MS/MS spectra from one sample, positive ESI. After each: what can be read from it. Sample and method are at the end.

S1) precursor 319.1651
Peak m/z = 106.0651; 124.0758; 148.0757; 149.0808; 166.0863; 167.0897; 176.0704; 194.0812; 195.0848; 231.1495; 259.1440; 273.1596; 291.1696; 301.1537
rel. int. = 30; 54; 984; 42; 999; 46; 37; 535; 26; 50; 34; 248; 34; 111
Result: Likely formula C17H22N2O4 ([M+H]+, ion C17H23N2O4+). (p = 0.96). Observed at 3.5 min.
Assigned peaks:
  124.0758: C7H10NO+
  148.0757: C9H10NO+
  166.0863: C9H12NO2+
  194.0812: C10H12NO3+
  231.1495: C14H19N2O+ (C3H4O3 lost)
  273.1596: C16H21N2O2+ (CH2O2 lost)
  301.1537: C17H21N2O3+ (H2O lost)

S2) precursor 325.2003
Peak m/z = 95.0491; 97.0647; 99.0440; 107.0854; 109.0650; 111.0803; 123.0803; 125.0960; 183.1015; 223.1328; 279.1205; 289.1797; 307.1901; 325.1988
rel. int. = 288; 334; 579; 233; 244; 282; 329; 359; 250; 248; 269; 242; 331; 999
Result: Not annotated. Observed at 3.6 min.

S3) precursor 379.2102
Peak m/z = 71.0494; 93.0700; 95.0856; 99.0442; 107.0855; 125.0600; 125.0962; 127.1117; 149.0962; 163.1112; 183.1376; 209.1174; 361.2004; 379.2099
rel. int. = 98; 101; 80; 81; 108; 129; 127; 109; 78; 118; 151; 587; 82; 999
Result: Formula only (level 4): C21H30O6, [M+H]+. Observed at 3.6 min.
Assigned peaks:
  71.0494: C4H7O+
  93.0700: C7H9+
  95.0856: C7H11+
  99.0442: C5H7O2+
  107.0855: C8H11+
  125.0600: C7H9O2+
  125.0962: C8H13O+
  127.1117: C8H15O+
  149.0962: C10H13O+
  163.1112: C11H15O+
  183.1376: C11H19O2+
  209.1174: C12H17O3+
  361.2004: C21H29O5+ (H2O lost)
  379.2099: C21H31O6+ (precursor)

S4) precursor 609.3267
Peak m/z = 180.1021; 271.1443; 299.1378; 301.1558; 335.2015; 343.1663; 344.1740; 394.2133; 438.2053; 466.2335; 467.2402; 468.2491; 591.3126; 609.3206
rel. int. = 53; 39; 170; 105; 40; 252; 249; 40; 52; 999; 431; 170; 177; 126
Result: Likely formula C33H44N4O7 ([M+H]+, ion C33H45N4O7+). (p = 0.91). Observed at 3.6 min.
Assigned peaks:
  180.1021: C10H14NO2+
  299.1378: C17H19N2O3+
  343.1663: C19H23N2O4+
  344.1740: C19H24N2O4+•
  394.2133: C23H28N3O3+
  466.2335: C26H32N3O5+
  467.2402: C26H33N3O5+•
  468.2491: C26H34N3O5+

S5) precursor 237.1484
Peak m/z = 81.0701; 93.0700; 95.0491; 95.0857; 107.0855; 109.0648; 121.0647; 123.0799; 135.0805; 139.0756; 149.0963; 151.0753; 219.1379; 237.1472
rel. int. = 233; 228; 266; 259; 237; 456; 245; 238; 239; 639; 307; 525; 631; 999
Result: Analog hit: Dihydroartemisinin | CC1CCC2C(C)C(O)OC3OC4(C)CCC1C32OO4 | [M+H-2H2O]+ | delta -12.0000 | -C. That gives C14H21O3+. The link is tentative. Observed at 3.6 min.
Assigned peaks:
  81.0701: C6H9+
  93.0700: C7H9+
  95.0491: C6H7O+
  95.0857: C7H11+
  107.0855: C8H11+
  109.0648: C7H9O+
  121.0647: C8H9O+
  123.0799: C8H11O+
  135.0805: C9H11O+
  139.0756: C8H11O2+ (C6H10O lost)
  149.0963: C10H13O+ (C4H8O2 lost)
  151.0753: C9H11O2+ (C5H10O lost)
  219.1379: C14H19O2+ (H2O lost)
  237.1472: C14H21O3+ (precursor)

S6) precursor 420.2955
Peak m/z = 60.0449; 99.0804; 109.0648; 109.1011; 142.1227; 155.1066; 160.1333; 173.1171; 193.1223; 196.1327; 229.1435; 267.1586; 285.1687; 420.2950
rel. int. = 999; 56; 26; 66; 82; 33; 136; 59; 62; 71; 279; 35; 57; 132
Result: Ion C21H42NO7+; neutral C21H41NO7, RDBE 2; structure open. Observed at 3.6 min.
Assigned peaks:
  60.0449: C2H6NO+
  99.0804: C6H11O+
  109.1011: C8H13+
  142.1227: C8H16NO+
  160.1333: C8H18NO2+
  173.1171: C9H17O3+
  193.1223: C12H17O2+
  196.1327: C11H18NO2+
  229.1435: C12H21O4+
  420.2950: C21H42NO7+ (precursor)

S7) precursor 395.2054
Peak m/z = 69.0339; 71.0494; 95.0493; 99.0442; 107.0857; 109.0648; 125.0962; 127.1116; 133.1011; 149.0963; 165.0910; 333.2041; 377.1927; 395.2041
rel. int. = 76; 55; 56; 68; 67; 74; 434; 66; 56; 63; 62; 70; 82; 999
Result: Formula only (level 4): C21H30O7, [M+H]+. Observed at 3.6 min.
Assigned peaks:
  69.0339: C4H5O+
  71.0494: C4H7O+
  95.0493: C6H7O+
  99.0442: C5H7O2+
  107.0857: C8H11+
  109.0648: C7H9O+
  125.0962: C8H13O+
  127.1116: C8H15O+
  133.1011: C10H13+
  149.0963: C10H13O+
  165.0910: C10H13O2+
  395.2041: C21H31O7+ (precursor)

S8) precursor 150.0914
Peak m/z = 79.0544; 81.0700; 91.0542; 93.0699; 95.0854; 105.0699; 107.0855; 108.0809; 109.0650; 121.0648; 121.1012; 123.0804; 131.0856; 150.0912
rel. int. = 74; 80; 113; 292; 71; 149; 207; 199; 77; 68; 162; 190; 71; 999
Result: The ion is C9H12NO+. Possibly formed in the source. (p = 0.99). Observed at 3.7 min.
Assigned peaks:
  79.0544: C6H7+ (C3H5NO lost)
  81.0700: C6H9+ (C3H3NO lost)
  91.0542: C7H7+ (C2H5NO lost)
  93.0699: C7H9+ (C2H3NO lost)
  95.0854: C7H11+ (C2HNO lost)
  105.0699: C8H9+ (CH3NO lost)
  107.0855: C8H11+ (HNCO lost)
  108.0809: C7H10N+ (C2H2O lost)
  109.0650: C7H9O+ (C2H3N lost)
  121.0648: C8H9O+ (CH3N lost)
  123.0804: C8H11O+ (HCN lost)
  150.0912: C9H12NO+ (precursor)

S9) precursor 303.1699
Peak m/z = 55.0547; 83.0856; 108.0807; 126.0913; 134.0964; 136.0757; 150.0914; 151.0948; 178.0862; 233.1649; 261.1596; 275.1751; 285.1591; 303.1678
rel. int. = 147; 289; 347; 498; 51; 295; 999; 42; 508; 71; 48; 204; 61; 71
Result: The ion is C17H23N2O3+. (p = 0.99). Observed at 3.7 min.
Assigned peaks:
  55.0547: C4H7+
  83.0856: C6H11+
  108.0807: C7H10N+
  126.0913: C7H12NO+
  134.0964: C9H12N+
  136.0757: C8H10NO+
  150.0914: C9H12NO+
  178.0862: C10H12NO2+
  233.1649: C14H21N2O+ (C3H2O2 lost)
  261.1596: C15H21N2O2+ (C2H2O lost)
  275.1751: C16H23N2O2+ (CO lost)
  285.1591: C17H21N2O2+ (H2O lost)
  303.1678: C17H23N2O3+ (precursor)

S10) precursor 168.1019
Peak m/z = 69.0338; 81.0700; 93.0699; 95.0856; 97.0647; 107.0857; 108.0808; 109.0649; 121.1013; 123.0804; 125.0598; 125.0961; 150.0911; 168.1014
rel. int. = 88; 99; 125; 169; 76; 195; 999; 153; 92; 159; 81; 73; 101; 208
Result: The ion is C9H14NO2+. Possibly formed in the source. (p = 1.00). Observed at 3.7 min.
Assigned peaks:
  69.0338: C4H5O+ (C5H9NO lost)
  81.0700: C6H9+ (C3H5NO2 lost)
  93.0699: C7H9+ (C2H5NO2 lost)
  95.0856: C7H11+ (C2H3NO2 lost)
  97.0647: C6H9O+ (C3H5NO lost)
  107.0857: C8H11+ (CH3NO2 lost)
  108.0808: C7H10N+ (C2H4O2 lost)
  109.0649: C7H9O+ (C2H5NO lost)
  123.0804: C8H11O+ (CH3NO lost)
  125.0598: C7H9O2+ (C2H5N lost)
  125.0961: C8H13O+ (HNCO lost)
  150.0911: C9H12NO+ (H2O lost)
  168.1014: C9H14NO2+ (precursor)

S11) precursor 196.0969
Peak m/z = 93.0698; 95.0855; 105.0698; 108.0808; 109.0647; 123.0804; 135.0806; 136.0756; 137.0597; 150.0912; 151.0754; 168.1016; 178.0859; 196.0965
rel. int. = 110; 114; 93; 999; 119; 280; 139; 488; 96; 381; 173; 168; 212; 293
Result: The ion is C10H14NO3+. (p = 0.99). Observed at 3.7 min.
Assigned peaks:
  93.0698: C7H9+
  95.0855: C7H11+
  105.0698: C8H9+ (C2H5NO3 lost)
  108.0808: C7H10N+ (C3H4O3 lost)
  109.0647: C7H9O+ (C3H5NO2 lost)
  123.0804: C8H11O+ (C2H3NO2 lost)
  135.0806: C9H11O+ (CH3NO2 lost)
  136.0756: C8H10NO+ (C2H4O2 lost)
  137.0597: C8H9O2+ (C2H5NO lost)
  150.0912: C9H12NO+ (CH2O2 lost)
  151.0754: C9H11O2+ (CH3NO lost)
  168.1016: C9H14NO2+ (CO lost)
  178.0859: C10H12NO2+ (H2O lost)
  196.0965: C10H14NO3+ (precursor)

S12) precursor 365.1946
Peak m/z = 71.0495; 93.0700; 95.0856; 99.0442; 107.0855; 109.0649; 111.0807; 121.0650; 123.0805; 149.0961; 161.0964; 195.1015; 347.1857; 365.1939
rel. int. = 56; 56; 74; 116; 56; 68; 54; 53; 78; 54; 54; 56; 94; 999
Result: Tentative composition C20H29O6+. (p = 0.83). Observed at 3.7 min.
Assigned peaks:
  71.0495: C4H7O+
  93.0700: C7H9+
  95.0856: C7H11+
  99.0442: C5H7O2+
  107.0855: C8H11+
  109.0649: C7H9O+
  111.0807: C7H11O+
  121.0650: C8H9O+
  123.0805: C8H11O+
  149.0961: C10H13O+
  161.0964: C11H13O+
  195.1015: C11H15O3+
  347.1857: C20H27O5+ (H2O lost)
  365.1939: C20H29O6+ (precursor)

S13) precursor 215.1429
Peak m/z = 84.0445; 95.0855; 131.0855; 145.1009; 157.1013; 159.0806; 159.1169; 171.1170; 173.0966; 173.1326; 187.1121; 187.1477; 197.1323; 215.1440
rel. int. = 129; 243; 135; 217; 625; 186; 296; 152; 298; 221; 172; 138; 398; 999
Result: The ion is C15H19O+. (p = 1.00). Observed at 3.8 min.
Assigned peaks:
  95.0855: C7H11+
  131.0855: C10H11+ (C5H8O lost)
  145.1009: C11H13+ (C4H6O lost)
  157.1013: C12H13+ (C3H6O lost)
  159.0806: C11H11O+ (C4H8 lost)
  159.1169: C12H15+ (C3H4O lost)
  171.1170: C13H15+ (C2H4O lost)
  173.0966: C12H13O+ (C3H6 lost)
  173.1326: C13H17+ (C2H2O lost)
  187.1121: C13H15O+ (C2H4 lost)
  187.1477: C14H19+ (CO lost)
  197.1323: C15H17+ (H2O lost)
  215.1440: C15H19O+ (precursor)

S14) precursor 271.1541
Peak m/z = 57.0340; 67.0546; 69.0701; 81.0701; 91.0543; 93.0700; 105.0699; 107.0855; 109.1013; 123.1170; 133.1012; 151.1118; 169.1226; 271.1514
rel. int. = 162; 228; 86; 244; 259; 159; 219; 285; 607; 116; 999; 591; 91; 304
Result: The ion is C14H23O5+. (p = 0.99). Observed at 3.8 min.
Assigned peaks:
  57.0340: C3H5O+
  67.0546: C5H7+
  69.0701: C5H9+
  81.0701: C6H9+
  91.0543: C7H7+
  93.0700: C7H9+
  105.0699: C8H9+
  107.0855: C8H11+
  109.1013: C8H13+
  123.1170: C9H15+
  133.1012: C10H13+
  151.1118: C10H15O+
  169.1226: C10H17O2+
  271.1514: C14H23O5+ (precursor)

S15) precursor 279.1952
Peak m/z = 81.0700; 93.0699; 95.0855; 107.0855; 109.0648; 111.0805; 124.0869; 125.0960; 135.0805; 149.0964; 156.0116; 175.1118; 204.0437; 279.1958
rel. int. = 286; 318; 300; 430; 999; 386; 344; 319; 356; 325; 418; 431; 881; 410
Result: The ion is C17H27O3+. (p = 0.99). Observed at 3.8 min.
Assigned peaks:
  81.0700: C6H9+
  93.0699: C7H9+
  95.0855: C7H11+
  107.0855: C8H11+
  109.0648: C7H9O+
  111.0805: C7H11O+
  125.0960: C8H13O+
  135.0805: C9H11O+
  149.0964: C10H13O+
  175.1118: C12H15O+
  279.1958: C17H27O3+ (precursor)

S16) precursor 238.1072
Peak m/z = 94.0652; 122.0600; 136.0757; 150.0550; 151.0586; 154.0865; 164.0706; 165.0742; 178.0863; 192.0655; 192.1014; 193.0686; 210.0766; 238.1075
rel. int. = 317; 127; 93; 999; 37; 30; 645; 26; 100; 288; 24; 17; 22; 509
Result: The ion is C12H16NO4+. (p = 1.00). Observed at 3.8 min.
Assigned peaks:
  94.0652: C6H8N+
  122.0600: C7H8NO+
  136.0757: C8H10NO+
  150.0550: C8H8NO2+ (C4H8O2 lost)
  164.0706: C9H10NO2+ (C3H6O2 lost)
  178.0863: C10H12NO2+ (C2H4O2 lost)
  192.0655: C10H10NO3+ (C2H6O lost)
  238.1075: C12H16NO4+ (precursor)

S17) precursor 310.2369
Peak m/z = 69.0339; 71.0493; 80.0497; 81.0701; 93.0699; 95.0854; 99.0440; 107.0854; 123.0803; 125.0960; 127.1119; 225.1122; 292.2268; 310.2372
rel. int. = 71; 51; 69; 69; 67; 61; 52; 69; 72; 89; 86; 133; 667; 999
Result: The ion is C18H32NO3+. (p = 0.99). Observed at 3.8 min.
Assigned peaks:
  69.0339: C4H5O+
  71.0493: C4H7O+
  80.0497: C5H6N+
  81.0701: C6H9+
  93.0699: C7H9+
  95.0854: C7H11+
  99.0440: C5H7O2+
  107.0854: C8H11+
  123.0803: C8H11O+
  125.0960: C8H13O+
  127.1119: C8H15O+
  292.2268: C18H30NO2+ (H2O lost)
  310.2372: C18H32NO3+ (precursor)

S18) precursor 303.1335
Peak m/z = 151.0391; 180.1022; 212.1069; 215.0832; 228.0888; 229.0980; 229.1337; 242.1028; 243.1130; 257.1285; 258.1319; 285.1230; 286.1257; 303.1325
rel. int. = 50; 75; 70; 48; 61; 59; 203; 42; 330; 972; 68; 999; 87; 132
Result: Likely formula C16H18N2O4 ([M+H]+, ion C16H19N2O4+). (p = 0.95). Observed at 3.9 min.
Assigned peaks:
  151.0391: C8H7O3+
  180.1022: C10H14NO2+
  212.1069: C14H14NO+ (C2H5NO3 lost)
  229.0980: C13H13N2O2+ (C3H6O2 lost)
  229.1337: C14H17N2O+ (C2H2O3 lost)
  243.1130: C14H15N2O2+ (C2H4O2 lost)
  257.1285: C15H17N2O2+ (CH2O2 lost)
  285.1230: C16H17N2O3+ (H2O lost)
  303.1325: C16H19N2O4+ (precursor)
Structure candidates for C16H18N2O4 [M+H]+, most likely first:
  C=CC1=C(C)C(=CC2=C(C)C(CCC(=O)O)C(=O)N2)NC1=O, p=0.32
  C=CC1=C(C)C(=O)NC1=CC1=C(C)C(CCC(=O)O)C(=O)N1, p=0.32
  something else, p=0.36

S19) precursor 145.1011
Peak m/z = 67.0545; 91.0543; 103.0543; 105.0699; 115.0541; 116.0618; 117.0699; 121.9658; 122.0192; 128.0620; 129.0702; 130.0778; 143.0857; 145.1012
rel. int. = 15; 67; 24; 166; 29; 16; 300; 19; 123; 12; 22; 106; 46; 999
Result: The ion is C11H13+. (p = 1.00). Observed at 3.9 min.
Assigned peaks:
  67.0545: C5H7+ (C6H6 lost)
  91.0543: C7H7+ (C4H6 lost)
  103.0543: C8H7+ (C3H6 lost)
  105.0699: C8H9+ (C3H4 lost)
  115.0541: C9H7+ (C2H6 lost)
  117.0699: C9H9+ (C2H4 lost)
  129.0702: C10H9+ (CH4 lost)
  130.0778: C10H10+•
  145.1012: C11H13+ (precursor)
Structure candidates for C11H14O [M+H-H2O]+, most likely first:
  4-methyl-1,2,3,4-tetrahydronaphthalen-1-ol, CC1CCC(O)c2ccccc21, p=0.07
  1-methyl-3,4-dihydro-2H-naphthalen-1-ol, CC1(O)CCCc2ccccc21, p=0.07
  2,2-dimethyl-1,3-dihydroinden-1-ol, CC1(C)Cc2ccccc2C1O, p=0.03
  something else, p=0.83

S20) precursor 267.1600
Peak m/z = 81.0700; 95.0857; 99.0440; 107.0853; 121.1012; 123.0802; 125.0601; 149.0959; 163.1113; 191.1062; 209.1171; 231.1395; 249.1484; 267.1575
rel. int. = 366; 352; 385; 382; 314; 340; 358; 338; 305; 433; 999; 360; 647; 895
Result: The ion is C15H23O4+. (p = 1.00). Observed at 3.9 min.
Assigned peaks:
  81.0700: C6H9+
  95.0857: C7H11+
  99.0440: C5H7O2+
  107.0853: C8H11+
  121.1012: C9H13+
  123.0802: C8H11O+
  125.0601: C7H9O2+
  149.0959: C10H13O+
  163.1113: C11H15O+
  191.1062: C12H15O2+ (C3H8O2 lost)
  209.1171: C12H17O3+ (C3H6O lost)
  249.1484: C15H21O3+ (H2O lost)
  267.1575: C15H23O4+ (precursor)

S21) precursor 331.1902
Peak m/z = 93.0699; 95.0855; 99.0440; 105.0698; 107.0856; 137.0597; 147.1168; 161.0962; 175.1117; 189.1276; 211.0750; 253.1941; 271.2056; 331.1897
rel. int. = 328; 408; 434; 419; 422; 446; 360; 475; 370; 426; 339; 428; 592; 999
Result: The ion is C20H27O4+. (p = 1.00). Observed at 4.0 min.
Assigned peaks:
  93.0699: C7H9+
  95.0855: C7H11+
  99.0440: C5H7O2+
  105.0698: C8H9+
  107.0856: C8H11+
  137.0597: C8H9O2+
  147.1168: C11H15+
  161.0962: C11H13O+
  175.1117: C12H15O+
  189.1276: C13H17O+
  253.1941: C19H25+ (CH2O4 lost)
  331.1897: C20H27O4+ (precursor)

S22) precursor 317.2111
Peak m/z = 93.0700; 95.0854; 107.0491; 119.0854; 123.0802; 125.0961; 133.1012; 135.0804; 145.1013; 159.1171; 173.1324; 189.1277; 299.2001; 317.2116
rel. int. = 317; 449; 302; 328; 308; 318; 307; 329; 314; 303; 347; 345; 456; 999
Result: The ion is C20H29O3+. (p = 1.00). Observed at 4.0 min.
Assigned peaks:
  93.0700: C7H9+
  95.0854: C7H11+
  107.0491: C7H7O+
  119.0854: C9H11+
  123.0802: C8H11O+
  125.0961: C8H13O+
  133.1012: C10H13+
  135.0804: C9H11O+
  145.1013: C11H13+
  159.1171: C12H15+
  173.1324: C13H17+
  189.1277: C13H17O+
  299.2001: C20H27O2+ (H2O lost)
  317.2116: C20H29O3+ (precursor)
Structure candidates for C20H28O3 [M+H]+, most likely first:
  hydroxyretinoate, CC(C=CC1=C(C)C(O)CCC1(C)C)=CC=CC(C)=CC(=O)O, p=0.30
  something else, p=0.70

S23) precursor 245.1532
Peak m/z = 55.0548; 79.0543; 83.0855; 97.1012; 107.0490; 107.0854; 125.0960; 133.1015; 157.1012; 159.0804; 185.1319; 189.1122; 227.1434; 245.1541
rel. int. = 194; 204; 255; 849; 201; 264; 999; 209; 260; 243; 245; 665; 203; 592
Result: The ion is C16H21O2+. (p = 0.99). Observed at 4.0 min.
Assigned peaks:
  55.0548: C4H7+
  79.0543: C6H7+
  83.0855: C6H11+
  97.1012: C7H13+
  107.0490: C7H7O+
  107.0854: C8H11+
  125.0960: C8H13O+
  133.1015: C10H13+
  157.1012: C12H13+ (C4H8O2 lost)
  159.0804: C11H11O+ (C5H10O lost)
  185.1319: C14H17+ (C2H4O2 lost)
  227.1434: C16H19O+ (H2O lost)
  245.1541: C16H21O2+ (precursor)

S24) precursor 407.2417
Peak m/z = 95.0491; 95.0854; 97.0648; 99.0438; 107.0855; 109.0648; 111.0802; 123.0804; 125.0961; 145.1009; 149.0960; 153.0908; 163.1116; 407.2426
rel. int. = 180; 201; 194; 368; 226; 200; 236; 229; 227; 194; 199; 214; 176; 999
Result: Level 4: C23H34O6 | [M+H]+. Observed at 4.1 min.
Assigned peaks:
  95.0491: C6H7O+
  95.0854: C7H11+
  97.0648: C6H9O+
  99.0438: C5H7O2+
  107.0855: C8H11+
  109.0648: C7H9O+
  111.0802: C7H11O+
  123.0804: C8H11O+
  125.0961: C8H13O+
  145.1009: C11H13+
  149.0960: C10H13O+
  153.0908: C9H13O2+
  163.1116: C11H15O+
  407.2426: C23H35O6+ (precursor)

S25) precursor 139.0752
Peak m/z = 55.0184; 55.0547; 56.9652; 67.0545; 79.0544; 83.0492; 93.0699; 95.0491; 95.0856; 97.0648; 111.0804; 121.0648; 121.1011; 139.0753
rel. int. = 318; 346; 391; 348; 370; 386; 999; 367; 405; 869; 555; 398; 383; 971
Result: The ion is C8H11O2+. (p = 1.00). Observed at 4.1 min.
Assigned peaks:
  55.0184: C3H3O+ (C5H8O lost)
  55.0547: C4H7+ (C4H4O2 lost)
  67.0545: C5H7+ (C3H4O2 lost)
  79.0544: C6H7+ (C2H4O2 lost)
  83.0492: C5H7O+ (C3H4O lost)
  93.0699: C7H9+ (CH2O2 lost)
  95.0491: C6H7O+ (C2H4O lost)
  95.0856: C7H11+ (CO2 lost)
  97.0648: C6H9O+ (C2H2O lost)
  111.0804: C7H11O+ (CO lost)
  121.0648: C8H9O+ (H2O lost)
  139.0753: C8H11O2+ (precursor)

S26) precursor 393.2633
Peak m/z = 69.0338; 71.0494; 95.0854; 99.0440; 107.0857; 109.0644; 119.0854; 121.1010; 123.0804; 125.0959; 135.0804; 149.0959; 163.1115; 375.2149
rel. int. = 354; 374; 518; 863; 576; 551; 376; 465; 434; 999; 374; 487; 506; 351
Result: Tentative composition C23H37O5+. Another ion of the same compound would help confirm this. (p = 0.67). Observed at 4.1 min.
Assigned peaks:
  69.0338: C4H5O+
  71.0494: C4H7O+
  95.0854: C7H11+
  99.0440: C5H7O2+
  107.0857: C8H11+
  109.0644: C7H9O+
  119.0854: C9H11+
  121.1010: C9H13+
  123.0804: C8H11O+
  125.0959: C8H13O+
  135.0804: C9H11O+
  149.0959: C10H13O+
  163.1115: C11H15O+

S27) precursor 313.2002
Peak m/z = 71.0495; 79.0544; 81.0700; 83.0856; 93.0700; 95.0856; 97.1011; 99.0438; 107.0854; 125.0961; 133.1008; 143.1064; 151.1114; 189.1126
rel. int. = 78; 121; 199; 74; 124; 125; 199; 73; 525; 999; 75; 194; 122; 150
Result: The ion is C17H29O5+. (p = 0.94). Observed at 4.1 min.
Assigned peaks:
  71.0495: C4H7O+
  79.0544: C6H7+
  81.0700: C6H9+
  83.0856: C6H11+
  93.0700: C7H9+
  95.0856: C7H11+
  97.1011: C7H13+
  99.0438: C5H7O2+
  107.0854: C8H11+
  125.0961: C8H13O+
  133.1008: C10H13+
  143.1064: C8H15O2+
  151.1114: C10H15O+
  189.1126: C9H17O4+

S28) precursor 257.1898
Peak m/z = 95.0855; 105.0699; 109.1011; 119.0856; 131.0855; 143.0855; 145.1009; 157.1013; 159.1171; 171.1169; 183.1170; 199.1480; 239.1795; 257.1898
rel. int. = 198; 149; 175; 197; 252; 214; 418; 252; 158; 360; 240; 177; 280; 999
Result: The ion is C18H25O+. (p = 1.00). Observed at 4.2 min.
Assigned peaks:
  95.0855: C7H11+
  105.0699: C8H9+
  109.1011: C8H13+
  119.0856: C9H11+
  131.0855: C10H11+
  143.0855: C11H11+
  145.1009: C11H13+
  157.1013: C12H13+
  159.1171: C12H15+ (C6H10O lost)
  171.1169: C13H15+ (C5H10O lost)
  183.1170: C14H15+ (C4H10O lost)
  199.1480: C15H19+ (C3H6O lost)
  239.1795: C18H23+ (H2O lost)
  257.1898: C18H25O+ (precursor)

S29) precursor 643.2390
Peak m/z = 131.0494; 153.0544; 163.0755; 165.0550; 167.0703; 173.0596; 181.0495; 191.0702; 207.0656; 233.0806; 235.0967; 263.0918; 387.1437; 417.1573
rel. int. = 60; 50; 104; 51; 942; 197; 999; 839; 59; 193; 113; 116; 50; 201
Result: Likely formula C33H38O13 ([M+H]+, ion C33H39O13+). Likely class: Furanoid lignans. (p = 0.88). Observed at 4.2 min.
Assigned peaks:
  131.0494: C9H7O+
  153.0544: C8H9O3+
  163.0755: C10H11O2+
  165.0550: C9H9O3+
  167.0703: C9H11O3+
  173.0596: C11H9O2+
  181.0495: C9H9O4+
  191.0702: C11H11O3+
  207.0656: C11H11O4+
  233.0806: C13H13O4+
  235.0967: C13H15O4+
  263.0918: C14H15O5+
  387.1437: C21H23O7+

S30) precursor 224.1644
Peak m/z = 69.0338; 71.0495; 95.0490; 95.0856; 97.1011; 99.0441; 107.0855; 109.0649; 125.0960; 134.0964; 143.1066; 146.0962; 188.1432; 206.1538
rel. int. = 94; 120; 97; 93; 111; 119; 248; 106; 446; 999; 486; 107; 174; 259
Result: The ion is C13H22NO2+. (p = 1.00). Observed at 4.2 min.
Assigned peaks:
  69.0338: C4H5O+
  71.0495: C4H7O+
  95.0490: C6H7O+
  95.0856: C7H11+
  97.1011: C7H13+
  99.0441: C5H7O2+
  107.0855: C8H11+
  109.0649: C7H9O+
  125.0960: C8H13O+ (C5H9NO lost)
  134.0964: C9H12N+ (C4H10O2 lost)
  143.1066: C8H15O2+ (C5H7N lost)
  146.0962: C10H12N+ (C3H10O2 lost)
  188.1432: C13H18N+ (2 H2O lost)
  206.1538: C13H20NO+ (H2O lost)

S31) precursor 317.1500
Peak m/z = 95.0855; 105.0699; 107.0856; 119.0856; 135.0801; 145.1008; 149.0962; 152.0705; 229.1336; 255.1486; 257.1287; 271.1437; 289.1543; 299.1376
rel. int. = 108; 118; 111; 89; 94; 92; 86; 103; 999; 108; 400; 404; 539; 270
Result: The ion is C17H21N2O4+. (p = 0.99). Observed at 4.3 min.
Assigned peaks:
  95.0855: C7H11+
  105.0699: C8H9+
  107.0856: C8H11+
  119.0856: C9H11+
  135.0801: C9H11O+
  145.1008: C11H13+
  149.0962: C10H13O+
  152.0705: C8H10NO2+
  229.1336: C14H17N2O+ (C3H4O3 lost)
  255.1486: C16H19N2O+ (CH2O3 lost)
  257.1287: C15H17N2O2+ (C2H4O2 lost)
  271.1437: C16H19N2O2+ (CH2O2 lost)
  289.1543: C16H21N2O3+ (CO lost)

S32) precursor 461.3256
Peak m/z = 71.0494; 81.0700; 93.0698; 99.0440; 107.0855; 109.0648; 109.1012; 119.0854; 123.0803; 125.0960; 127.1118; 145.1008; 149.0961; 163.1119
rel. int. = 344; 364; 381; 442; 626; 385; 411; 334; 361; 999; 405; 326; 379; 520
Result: The ion is C28H45O5+. (p = 0.93). Observed at 4.3 min.
Assigned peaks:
  71.0494: C4H7O+
  81.0700: C6H9+
  93.0698: C7H9+
  99.0440: C5H7O2+
  107.0855: C8H11+
  109.0648: C7H9O+
  109.1012: C8H13+
  119.0854: C9H11+
  123.0803: C8H11O+
  125.0960: C8H13O+
  127.1118: C8H15O+
  145.1008: C11H13+
  149.0961: C10H13O+
  163.1119: C11H15O+

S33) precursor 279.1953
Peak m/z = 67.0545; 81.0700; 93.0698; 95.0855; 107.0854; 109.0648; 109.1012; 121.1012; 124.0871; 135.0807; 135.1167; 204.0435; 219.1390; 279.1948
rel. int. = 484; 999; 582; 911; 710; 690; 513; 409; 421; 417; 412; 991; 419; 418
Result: The ion is C17H27O3+. (p = 0.99). Observed at 4.3 min.
Assigned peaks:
  67.0545: C5H7+
  81.0700: C6H9+
  93.0698: C7H9+
  95.0855: C7H11+
  107.0854: C8H11+
  109.0648: C7H9O+
  109.1012: C8H13+
  121.1012: C9H13+
  135.0807: C9H11O+
  135.1167: C10H15+
  279.1948: C17H27O3+ (precursor)

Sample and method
Source: Homo sapiens
Instrument: Q Exactive
Method: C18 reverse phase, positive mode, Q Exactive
Extract: ethanol-water (9:1)
Time: visit 1
Treatment: sleep restriction/sleep loss
Material: stool
Study: ONR Primary - Stool
